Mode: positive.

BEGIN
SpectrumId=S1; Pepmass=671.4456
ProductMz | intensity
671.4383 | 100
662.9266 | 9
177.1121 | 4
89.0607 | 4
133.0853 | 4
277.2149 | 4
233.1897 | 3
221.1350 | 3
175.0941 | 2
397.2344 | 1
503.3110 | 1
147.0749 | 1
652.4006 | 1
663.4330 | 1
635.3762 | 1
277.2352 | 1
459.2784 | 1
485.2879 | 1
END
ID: No confident match or formula. RT = 44 s

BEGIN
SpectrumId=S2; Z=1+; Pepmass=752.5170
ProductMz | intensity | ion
752.5120 | 100 | C38H74NO13+ (precursor)
735.4857 | 68 | C38H71O13+ (loss of NH3)
277.2155 | 24 | C18H29O2+
133.0858 | 15 | C6H13O3+
177.1121 | 12 | C8H17O4+
233.1895 | 12 | C16H25O+
623.3624 | 10 | C30H55O13+
321.2430 | 9 | C20H33O3+
175.0966 | 5 | C8H15O4+
89.0607 | 5 | C4H9O2+
221.1378 | 5 | C10H21O5+
750.1146 | 5 | 
259.2055 | 4 | C18H27O+
691.4615 | 4 | C36H67O12+ (loss of C2H7NO)
265.1644 | 4 | C12H25O6+
165.0909 | 4 | C10H13O2+
309.1909 | 4 | C14H29O7+
131.0701 | 3 | C6H11O3+
END
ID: Likely formula C38H70O13 ([M+NH4]+, ion C38H74NO13+). Estimated probability 0.96. RT = 49 s.
Chance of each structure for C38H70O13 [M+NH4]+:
CC(C)(C)CC(C)(C)c1ccc(OCCOCCOCCOCCOCCOCCOCCOCCOCCOCCOCCOCCO)cc1: 0.48
CCCCCCCCc1ccc(OCCOCCOCCOCCOCCOCCOCCOCCOCCOCCOCCOCCO)cc1: 0.07
something else: 0.45

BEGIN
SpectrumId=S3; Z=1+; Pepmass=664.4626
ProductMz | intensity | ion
664.4598 | 100 | C34H66NO11+ (precursor)
647.4335 | 95 | C34H63O11+ (loss of NH3)
277.2154 | 52 | C18H29O2+
133.0854 | 31 | C6H13O3+
535.3099 | 30 | C26H47O11+
233.1895 | 27 | C16H25O+
177.1117 | 25 | C8H17O4+
321.2423 | 21 | C20H33O3+
165.0905 | 12 | C10H13O2+
89.0604 | 11 | C4H9O2+
221.1380 | 9 | C10H21O5+
603.4089 | 9 | C32H59O10+ (loss of C2H7NO)
121.0644 | 8 | C8H9O+
147.0802 | 8 | C10H11O+
259.2054 | 8 | C18H27O+
265.1640 | 7 | C12H25O6+
175.0965 | 7 | C8H15O4+
209.1166 | 7 | C12H17O3+
END
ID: Likely formula C34H62O11 ([M+NH4]+, ion C34H66NO11+). Class: Benzene and substituted derivatives. Estimated probability 0.94. RT = 65 s.
Chance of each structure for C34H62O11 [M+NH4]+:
Oxtoxynol-10, CC(C)(C)CC(C)(C)c1ccc(OCCOCCOCCOCCOCCOCCOCCOCCOCCOCCO)cc1: 0.48
something else: 0.52

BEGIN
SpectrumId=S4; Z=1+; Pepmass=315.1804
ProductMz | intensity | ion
315.1808 | 100 | C16H27O6+ (precursor)
121.0643 | 65 | C8H9O+
165.0934 | 18 | 
89.0590 | 6 | C4H9O2+
147.0732 | 4 | 
END
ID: Ion formula C16H27O6+; adduct and structure open. May be an in-source fragment. Estimated probability 0.90. RT = 66 s

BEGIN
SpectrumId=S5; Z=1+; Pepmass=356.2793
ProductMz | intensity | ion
227.1277 | 100 | C12H19O4+
356.2814 | 44 | C20H38NO4+ (precursor)
165.0901 | 25 | 
121.0646 | 25 | C8H9O+
339.2529 | 13 | C20H35O4+ (loss of NH3)
57.0722 | 7 | 
133.0849 | 6 | 
89.0603 | 5 | 
93.0705 | 3 | 
209.1157 | 3 | 
139.0745 | 2 | 
77.0400 | 2 | 
END
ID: Ion formula C20H38NO4+; adduct and structure open. Class: Benzene and substituted derivatives. Estimated probability 1.00. RT = 69 s

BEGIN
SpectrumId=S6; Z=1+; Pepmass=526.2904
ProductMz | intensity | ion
385.2715 | 100 | 
526.2896 | 58 | C27H45NO7P+ (precursor)
100.1128 | 9 | C6H14N+
508.2914 | 6 | 
427.2978 | 4 | 
466.2747 | 2 | 
81.0688 | 2 | 
END
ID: Lipid: LPE 22:6 (C27H44NO7P, [M+H]+). RT = 70 s

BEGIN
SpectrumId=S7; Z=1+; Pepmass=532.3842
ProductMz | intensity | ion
515.3554 | 100 | C28H51O8+ (loss of NH3)
403.2311 | 81 | C20H35O8+
277.2157 | 78 | C18H29O2+
532.3821 | 76 | C28H54NO8+ (precursor)
233.1895 | 48 | C16H25O+
133.0857 | 45 | 
165.0907 | 33 | C10H13O2+
177.1122 | 32 | 
321.2420 | 30 | 
121.0648 | 24 | C8H9O+
209.1167 | 24 | C12H17O3+
89.0605 | 19 | 
147.0804 | 14 | C10H11O+
315.1800 | 13 | C16H27O6+
359.2055 | 11 | C18H31O7+
221.1382 | 10 | 
57.0727 | 8 | 
471.3302 | 8 | C26H47O7+ (loss of C2H7NO)
END
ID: Likely formula C28H50O8 ([M+NH4]+, ion C28H54NO8+). Class: Benzene and substituted derivatives. Estimated probability 0.96. RT = 70 s.
Chance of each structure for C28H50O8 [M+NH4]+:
CC(C)(C)CC(C)(C)c1ccc(OCCOCCOCCOCCOCCOCCOCCO)cc1: 0.57
CCCCCC(C)(C)c1ccc(OCCOCCOCCOCCOCCOCCOCCO)cc1: 0.03
something else: 0.40

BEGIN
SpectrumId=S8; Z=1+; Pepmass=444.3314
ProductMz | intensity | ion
315.1791 | 100 | C16H27O6+
427.3040 | 81 | C24H43O6+ (loss of NH3)
444.3303 | 54 | C24H46NO6+ (precursor)
165.0903 | 47 | C10H13O2+
121.0646 | 43 | C8H9O+
277.2158 | 42 | 
133.0854 | 37 | 
233.1897 | 34 | C16H25O+
209.1168 | 29 | C12H17O3+
89.0605 | 20 | 
177.1115 | 15 | 
147.0797 | 11 | C10H11O+
57.0726 | 10 | 
227.1265 | 10 | C12H19O4+
321.2418 | 9 | 
271.1534 | 9 | C14H23O5+
221.1371 | 3 | 
253.1431 | 3 | 
END
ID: Likely formula C24H42O6 ([M+NH4]+, ion C24H46NO6+). Class: Benzene and substituted derivatives. Estimated probability 0.95. RT = 74 s.
Chance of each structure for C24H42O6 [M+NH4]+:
CC(C)(C)CC(C)(C)c1ccc(OCCOCCOCCOCCOCCO)cc1: 0.57
CCCCCC(C)(C)c1ccc(OCCOCCOCCOCCOCCO)cc1: 0.05
something else: 0.38

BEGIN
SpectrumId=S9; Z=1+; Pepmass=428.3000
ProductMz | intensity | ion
428.3016 | 100 | C23H42NO6+ (precursor)
271.1549 | 59 | C14H23O5+
299.1495 | 20 | C15H23O6+
165.0910 | 11 | C10H13O2+
121.0648 | 10 | C8H9O+
383.2810 | 8 | C22H39O5+ (loss of CH3NO)
209.1169 | 5 | C12H17O3+
73.0295 | 5 | 
277.2157 | 4 | C18H29O2+
411.2767 | 4 | C23H39O6+ (loss of NH3)
133.0867 | 3 | 
233.1895 | 3 | C16H25O+
57.0721 | 3 | 
177.1119 | 2 | 
89.0605 | 2 | 
147.0799 | 2 | 
END
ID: Likely formula C23H38O6 ([M+NH4]+, ion C23H42NO6+). Class: Benzene and substituted derivatives. Estimated probability 0.91. RT = 82 s.
Chance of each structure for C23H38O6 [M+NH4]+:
CC(C)(C)CC(C)(C)c1ccc(OCCOCCOCCOCCOC=O)cc1 (in silico): 0.19
something else: 0.81

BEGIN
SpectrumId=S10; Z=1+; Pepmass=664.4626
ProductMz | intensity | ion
664.4618 | 100 | C34H66NO11+ (precursor)
647.4357 | 34 | C34H63O11+ (loss of NH3)
277.2168 | 10 | C18H29O2+
133.0859 | 5 | C6H13O3+
233.1911 | 5 | C16H25O+
535.3118 | 4 | C26H47O11+
177.1125 | 3 | C8H17O4+
321.2431 | 3 | C20H33O3+
89.0612 | 2 | 
165.0911 | 1 | C10H13O2+
603.4115 | 1 | C32H59O10+ (loss of C2H7NO)
221.1387 | 1 | 
121.0655 | 1 | 
147.0800 | 1 | 
259.2057 | 1 | 
209.1161 | 1 | 
265.1650 | 1 | 
175.0961 | 1 | 
END
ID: Likely formula C34H62O11 ([M+NH4]+, ion C34H66NO11+). Class: Benzene and substituted derivatives. Estimated probability 0.94. RT = 85 s.
Chance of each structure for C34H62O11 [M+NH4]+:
Oxtoxynol-10, CC(C)(C)CC(C)(C)c1ccc(OCCOCCOCCOCCOCCOCCOCCOCCOCCOCCO)cc1: 0.48
something else: 0.52

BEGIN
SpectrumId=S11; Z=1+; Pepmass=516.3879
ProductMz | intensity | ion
516.3861 | 100 | C28H54NO7+ (precursor)
499.3636 | 42 | C28H51O7+ (loss of NH3)
359.2068 | 20 | C18H31O7+
305.2475 | 6 | 
133.0856 | 4 | 
471.3297 | 4 | C26H47O7+ (loss of C2H7N)
165.0907 | 4 | C10H13O2+
121.0653 | 3 | C8H9O+
89.0607 | 3 | 
177.1121 | 3 | 
261.2205 | 2 | C18H29O+
277.2186 | 2 | 
209.1192 | 2 | 
349.2729 | 2 | 
233.1877 | 2 | 
271.1559 | 1 | 
507.8490 | 1 | 
315.1783 | 1 | 
END
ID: Likely formula C28H50O7 ([M+NH4]+, ion C28H54NO7+). Estimated probability 0.94. RT = 93 s.
Chance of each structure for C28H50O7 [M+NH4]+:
CCCCCCCCCCc1ccc(OCCOCCOCCOCCOCCOCCO)cc1: 0.08
CCCCCCCC(C)(C)c1ccc(OCCOCCOCCOCCOCCOCCO)cc1 (in silico): 0.03
something else: 0.89

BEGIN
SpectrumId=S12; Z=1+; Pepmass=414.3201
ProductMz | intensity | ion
414.3220 | 100 | C23H44NO5+ (precursor)
285.1709 | 33 | C15H25O5+
397.2967 | 24 | C23H41O5+ (loss of NH3)
271.1543 | 19 | C14H23O5+
165.0911 | 10 | C10H13O2+
121.0651 | 8 | C8H9O+
341.2370 | 6 | 
277.2137 | 5 | 
103.0760 | 4 | C5H11O2+
209.1163 | 4 | C12H17O3+
327.2175 | 4 | C18H31O5+ (loss of C5H13N)
233.1909 | 4 | 
133.0885 | 2 | 
147.1012 | 2 | C7H15O3+
319.2256 | 2 | C20H31O3+ (loss of C3H13NO2)
147.0793 | 2 | 
89.0616 | 2 | 
59.0519 | 2 | 
END
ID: Ion formula C23H44NO5+; adduct and structure open. Estimated probability 0.95. RT = 94 s

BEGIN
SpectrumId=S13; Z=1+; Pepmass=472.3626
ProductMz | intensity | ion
472.3630 | 100 | C26H50NO6+ (precursor)
455.3362 | 59 | C26H47O6+ (loss of NH3)
315.1802 | 31 | C16H27O6+
371.2421 | 7 | C20H35O6+
121.0663 | 6 | 
343.2161 | 6 | 
165.0912 | 5 | C10H13O2+
133.0852 | 4 | 
261.2202 | 4 | 
399.2647 | 4 | 
305.2467 | 4 | 
427.3072 | 3 | C24H43O6+ (loss of C2H7N)
177.1153 | 3 | 
209.1168 | 3 | C12H17O3+
89.0597 | 2 | 
233.1896 | 2 | 
277.2123 | 2 | 
227.1284 | 2 | 
END
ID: Likely formula C26H46O6 ([M+NH4]+, ion C26H50NO6+). Class: Benzene and substituted derivatives. Estimated probability 0.96. RT = 100 s

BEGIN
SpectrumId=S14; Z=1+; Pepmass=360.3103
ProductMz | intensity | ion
360.3118 | 100 | C20H42NO4+ (precursor)
342.3008 | 45 | C20H40NO3+ (loss of H2O)
268.2640 | 13 | C17H34NO+ (loss of C3H8O3)
256.2642 | 11 | C16H34NO+
324.2948 | 5 | 
294.2810 | 3 | C19H36NO+ (loss of CH6O3)
276.2679 | 3 | C19H34N+ (loss of CH8O4)
127.0387 | 2 | C6H7O3+
163.0837 | 2 | 
95.0871 | 2 | 
163.0718 | 2 | 
163.0777 | 1 | 
324.2776 | 1 | 
240.2755 | 1 | 
83.0891 | 1 | 
END
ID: Ion formula C20H42NO4+; adduct and structure open. Estimated probability 0.98. RT = 112 s.
Chance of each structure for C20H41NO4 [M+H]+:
2-(hydroxymethyl)-1-tetradecylpiperidine-3,4,5-triol, CCCCCCCCCCCCCCN1CC(O)C(O)C(O)C1CO: 0.16
CCCCCCCCCCCCCCC(O)C1NC(CO)C(O)C1O: 0.04
something else: 0.80

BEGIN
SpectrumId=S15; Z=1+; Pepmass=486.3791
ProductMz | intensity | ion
486.3799 | 100 | C27H52NO6+ (precursor)
469.3528 | 80 | C27H49O6+ (loss of NH3)
315.1805 | 42 | C16H27O6+
357.2261 | 22 | C19H33O6+
165.0910 | 8 | C10H13O2+
121.0653 | 6 | C8H9O+
133.0868 | 6 | 
319.2639 | 5 | 
275.2341 | 4 | 
209.1194 | 3 | 
89.0605 | 3 | 
413.2863 | 3 | 
163.1134 | 3 | 
147.0811 | 3 | 
207.1374 | 3 | 
177.1109 | 2 | 
271.1481 | 2 | 
227.1222 | 2 | 
END
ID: Likely formula C27H48O6 ([M+NH4]+, ion C27H52NO6+). Estimated probability 0.99. RT = 115 s.
Chance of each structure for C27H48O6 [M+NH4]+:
CC(C)c1cc(C(C)(C)CC(C)(C)C)ccc1OCCOCCOCCOCCOCCO (in silico): 0.11
something else: 0.89

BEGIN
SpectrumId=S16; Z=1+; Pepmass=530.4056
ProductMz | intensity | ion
530.4048 | 100 | C29H56NO7+ (precursor)
513.3785 | 54 | C29H53O7+ (loss of NH3)
359.2069 | 17 | C18H31O7+
401.2515 | 16 | C21H37O7+
319.2634 | 9 | 
133.0871 | 5 | 
275.2365 | 4 | C19H31O+
165.0912 | 4 | C10H13O2+
121.0657 | 4 | C8H9O+
207.1380 | 3 | C13H19O2+
89.0612 | 3 | 
415.2705 | 3 | C22H39O7+
177.1132 | 3 | 
209.1197 | 2 | 
163.1116 | 2 | 
457.3169 | 2 | 
147.0805 | 1 | 
315.1832 | 1 | 
END
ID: Likely formula C29H52O7 ([M+NH4]+, ion C29H56NO7+). Class: Benzene and substituted derivatives. Estimated probability 0.98. RT = 115 s

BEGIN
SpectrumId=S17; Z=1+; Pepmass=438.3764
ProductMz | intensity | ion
438.3806 | 100 | C23H52NO6+ (precursor)
239.1494 | 98 | C10H23O6+
421.3515 | 61 | C23H49O6+ (loss of NH3)
133.0858 | 26 | 
89.0625 | 10 | 
177.1099 | 7 | 
151.0937 | 5 | 
378.2224 | 4 | 
100.1084 | 2 | 
END
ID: Likely formula C23H48O6 ([M+NH4]+, ion C23H52NO6+). Class: Organooxygen compounds. Estimated probability 0.98. RT = 125 s.
Chance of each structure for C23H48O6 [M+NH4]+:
2-[2-[2-[2-(2-tridecoxyethoxy)ethoxy]ethoxy]ethoxy]ethanol, CCCCCCCCCCCCCOCCOCCOCCOCCOCCO: 0.20
CCCCCCCCCCCC(C)OCCOCCOCCOCCOCCO (in silico): 0.08
CC(C)CC(C)CCCC(C)CCOCCOCCOCCOCCOCCO: 0.03
something else: 0.69

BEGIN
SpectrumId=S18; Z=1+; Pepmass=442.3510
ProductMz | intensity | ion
442.3531 | 100 | C25H48NO5+ (precursor)
425.3270 | 82 | C25H45O5+ (loss of NH3)
313.2018 | 71 | C17H29O5+
271.1541 | 42 | C14H23O5+
327.2182 | 13 | C18H31O5+
121.0648 | 10 | C8H9O+
369.2600 | 8 | 
207.1385 | 6 | C13H19O2+
163.1141 | 6 | 
133.0871 | 6 | 
209.1148 | 5 | 
251.1623 | 4 | 
165.0890 | 3 | 
177.1205 | 3 | 
89.0600 | 3 | 
177.1058 | 3 | 
135.0845 | 3 | 
57.0739 | 2 | 
END
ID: Likely formula C25H44O5 ([M+NH4]+, ion C25H48NO5+). Estimated probability 0.95. RT = 125 s

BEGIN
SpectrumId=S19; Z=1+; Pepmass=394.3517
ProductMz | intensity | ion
195.1229 | 100 | C8H19O5+
377.3246 | 90 | C21H45O5+ (loss of NH3)
394.3534 | 53 | C21H48NO5+ (precursor)
133.0865 | 21 | 
89.0583 | 13 | 
100.1139 | 9 | 
127.0828 | 8 | 
377.2650 | 8 | 
177.1088 | 7 | 
377.3495 | 6 | 
177.1263 | 6 | 
END
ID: Likely formula C21H44O5 ([M+NH4]+, ion C21H48NO5+). Class: Organooxygen compounds. Estimated probability 0.94. RT = 128 s.
Chance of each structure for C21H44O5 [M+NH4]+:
2-[2-[2-(2-tridecoxyethoxy)ethoxy]ethoxy]ethanol, CCCCCCCCCCCCCOCCOCCOCCOCCO: 0.26
2-[2-[2-[2-(11-methyldodecoxy)ethoxy]ethoxy]ethoxy]ethanol, CC(C)CCCCCCCCCCOCCOCCOCCOCCO: 0.03
something else: 0.71

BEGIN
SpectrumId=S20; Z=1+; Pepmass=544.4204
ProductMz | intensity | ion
544.4188 | 100 | C30H58NO7+ (precursor)
527.3926 | 64 | C30H55O7+ (loss of NH3)
359.2060 | 27 | C18H31O7+
415.2680 | 22 | C22H39O7+
333.2780 | 10 | 
471.3306 | 10 | C26H47O7+ (loss of C4H11N)
133.0858 | 7 | 
165.0903 | 6 | C10H13O2+
221.1505 | 5 | 
177.1113 | 5 | 
121.0641 | 4 | C8H9O+
289.2508 | 4 | 
209.1173 | 3 | C12H17O3+
89.0600 | 3 | 
277.2152 | 2 | 
271.1540 | 2 | 
147.0806 | 2 | 
265.1779 | 2 | 
END
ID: Likely formula C30H54O7 ([M+NH4]+, ion C30H58NO7+). Class: Benzene and substituted derivatives. Estimated probability 0.94. RT = 128 s.
Chance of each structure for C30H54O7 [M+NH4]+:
CC(C)(C)CC(C)(C)c1ccc(OCCOCCOCCOCCOCCOCCO)c(C(C)(C)C)c1 (in silico): 0.11
something else: 0.89

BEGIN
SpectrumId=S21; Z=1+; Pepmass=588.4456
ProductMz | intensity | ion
588.4443 | 100 | C32H62NO8+ (precursor)
571.4193 | 77 | C32H59O8+ (loss of NH3)
459.2948 | 72 | C24H43O8+
515.3574 | 51 | C28H51O8+ (loss of C4H11N)
403.2326 | 43 | C20H35O8+
133.0867 | 17 | 
177.1156 | 16 | C11H15NO+•
221.1530 | 15 | C14H21O2+
333.2785 | 13 | 
165.0917 | 10 | C10H13O2+
277.2175 | 9 | C18H29O2+
209.1176 | 8 | C12H17O3+
121.0656 | 8 | C8H9O+
265.1783 | 7 | 
89.0618 | 7 | 
147.0809 | 4 | C10H11O+
233.1895 | 4 | C16H25O+
289.2531 | 4 | C20H33O+
END
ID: Ion formula C32H62NO8+; adduct and structure open. Estimated probability 0.97. RT = 131 s

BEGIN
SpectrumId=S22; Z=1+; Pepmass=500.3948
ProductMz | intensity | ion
500.3932 | 100 | C28H54NO6+ (precursor)
371.2422 | 80 | C20H35O6+
315.1795 | 75 | C16H27O6+
483.3672 | 58 | C28H51O6+ (loss of NH3)
427.3051 | 46 | C24H43O6+ (loss of C4H11N)
165.0905 | 13 | C10H13O2+
121.0643 | 13 | C8H9O+
133.0852 | 12 | 
221.1525 | 9 | C14H21O2+
209.1162 | 8 | C12H17O3+
177.1193 | 8 | 
89.0602 | 5 | 
277.2150 | 4 | 
271.1529 | 3 | 
227.1264 | 3 | 
333.2797 | 3 | 
57.0726 | 3 | 
265.1784 | 3 | 
END
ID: Likely formula C28H50O6 ([M+NH4]+, ion C28H54NO6+). Estimated probability 1.00. RT = 138 s

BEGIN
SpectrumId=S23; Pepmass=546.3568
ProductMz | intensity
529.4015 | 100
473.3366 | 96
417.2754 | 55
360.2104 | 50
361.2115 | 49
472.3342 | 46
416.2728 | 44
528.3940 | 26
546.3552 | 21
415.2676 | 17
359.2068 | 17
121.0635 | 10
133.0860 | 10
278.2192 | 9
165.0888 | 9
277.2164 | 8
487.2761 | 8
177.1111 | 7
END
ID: No annotation. RT = 141 s

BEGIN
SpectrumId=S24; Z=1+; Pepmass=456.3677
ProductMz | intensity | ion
271.1543 | 100 | C14H23O5+
456.3698 | 99 | C26H50NO5+ (precursor)
327.2173 | 76 | C18H31O5+
439.3424 | 49 | C26H47O5+ (loss of NH3)
383.2795 | 44 | C22H39O5+ (loss of C4H11N)
165.0907 | 17 | C10H13O2+
121.0649 | 16 | C8H9O+
209.1171 | 7 | C12H17O3+
177.1158 | 6 | 
133.0858 | 6 | 
89.0607 | 4 | 
221.1534 | 4 | C14H21O2+
147.0810 | 2 | 
227.1276 | 2 | 
57.0724 | 2 | 
183.1019 | 2 | 
END
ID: Likely formula C26H46O5 ([M+NH4]+, ion C26H50NO5+). Estimated probability 0.98. RT = 143 s

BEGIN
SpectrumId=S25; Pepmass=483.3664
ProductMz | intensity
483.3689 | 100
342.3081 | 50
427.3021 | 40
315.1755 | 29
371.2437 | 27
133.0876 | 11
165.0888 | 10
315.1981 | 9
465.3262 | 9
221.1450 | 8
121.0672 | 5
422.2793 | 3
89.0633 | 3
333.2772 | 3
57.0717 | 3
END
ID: No confident match or formula. RT = 143 s

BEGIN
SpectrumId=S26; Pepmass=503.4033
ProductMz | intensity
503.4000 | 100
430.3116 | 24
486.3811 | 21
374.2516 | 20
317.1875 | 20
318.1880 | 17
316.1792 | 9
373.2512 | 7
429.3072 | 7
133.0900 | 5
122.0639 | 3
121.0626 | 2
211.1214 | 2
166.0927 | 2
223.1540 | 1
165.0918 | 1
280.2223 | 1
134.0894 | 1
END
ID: Unassigned. RT = 144 s

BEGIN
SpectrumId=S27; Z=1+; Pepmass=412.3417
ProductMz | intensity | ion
227.1281 | 100 | C12H19O4+
412.3443 | 69 | C24H46NO4+ (precursor)
283.1911 | 39 | C16H27O4+
165.0904 | 21 | C10H13O2+
121.0643 | 20 | C8H9O+
339.2543 | 12 | C20H35O4+ (loss of C4H11N)
133.0847 | 6 | 
395.3193 | 5 | 
89.0601 | 4 | 
57.0716 | 3 | 
209.1168 | 3 | 
139.0750 | 2 | 
END
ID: Likely formula C24H42O4 ([M+NH4]+, ion C24H46NO4+). Estimated probability 0.95. RT = 148 s.
Chance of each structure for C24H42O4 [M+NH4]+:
2-[2-(2-dodecoxyethoxy)ethoxy]ethoxybenzene, CCCCCCCCCCCCOCCOCCOCCOc1ccccc1: 0.26
something else: 0.74

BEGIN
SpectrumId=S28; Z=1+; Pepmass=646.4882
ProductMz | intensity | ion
646.4885 | 100 | C35H68NO9+ (precursor)
629.4610 | 19 | C35H65O9+ (loss of NH3)
517.3361 | 11 | C27H49O9+
559.3837 | 7 | C30H55O9+ (loss of C5H13N)
447.2580 | 5 | C22H39O9+
133.0849 | 3 | 
347.2949 | 3 | C23H39O2+
573.4034 | 3 | C31H57O9+ (loss of C4H11N)
177.1101 | 2 | 
235.1698 | 2 | C15H23O2+
503.3188 | 1 | C26H47O9+
165.0920 | 1 | C10H13O2+
277.2155 | 1 | C18H29O2+
221.1402 | 1 | 
265.1644 | 1 | C12H25O6+
89.0618 | 1 | 
121.0649 | 1 | C8H9O+
303.2696 | 1 | C21H35O+
END
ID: Likely formula C35H64O9 ([M+NH4]+, ion C35H68NO9+). Class: Benzene and substituted derivatives. Estimated probability 0.99. RT = 149 s

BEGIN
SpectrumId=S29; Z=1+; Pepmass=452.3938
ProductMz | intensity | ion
452.3947 | 100 | C24H54NO6+ (precursor)
239.1492 | 59 | C10H23O6+
435.3664 | 32 | C24H51O6+ (loss of NH3)
133.0869 | 16 | 
89.0617 | 9 | 
195.1214 | 3 | 
177.1094 | 3 | 
239.1698 | 2 | 
100.1107 | 1 | 
151.1019 | 1 | 
END
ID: Likely formula C24H50O6 ([M+NH4]+, ion C24H54NO6+). Class: Organooxygen compounds. Estimated probability 0.98. RT = 151 s.
Chance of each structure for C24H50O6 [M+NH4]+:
CCCCCCCCCCCCCCOCCOCCOCCOCCOCCO: 0.43
CCCCCCCCCCCCC(C)OCCOCCOCCOCCOCCO (in silico): 0.05
something else: 0.52

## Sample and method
Sample metadata: method: positive mode; run type: pooled QC
Dataset: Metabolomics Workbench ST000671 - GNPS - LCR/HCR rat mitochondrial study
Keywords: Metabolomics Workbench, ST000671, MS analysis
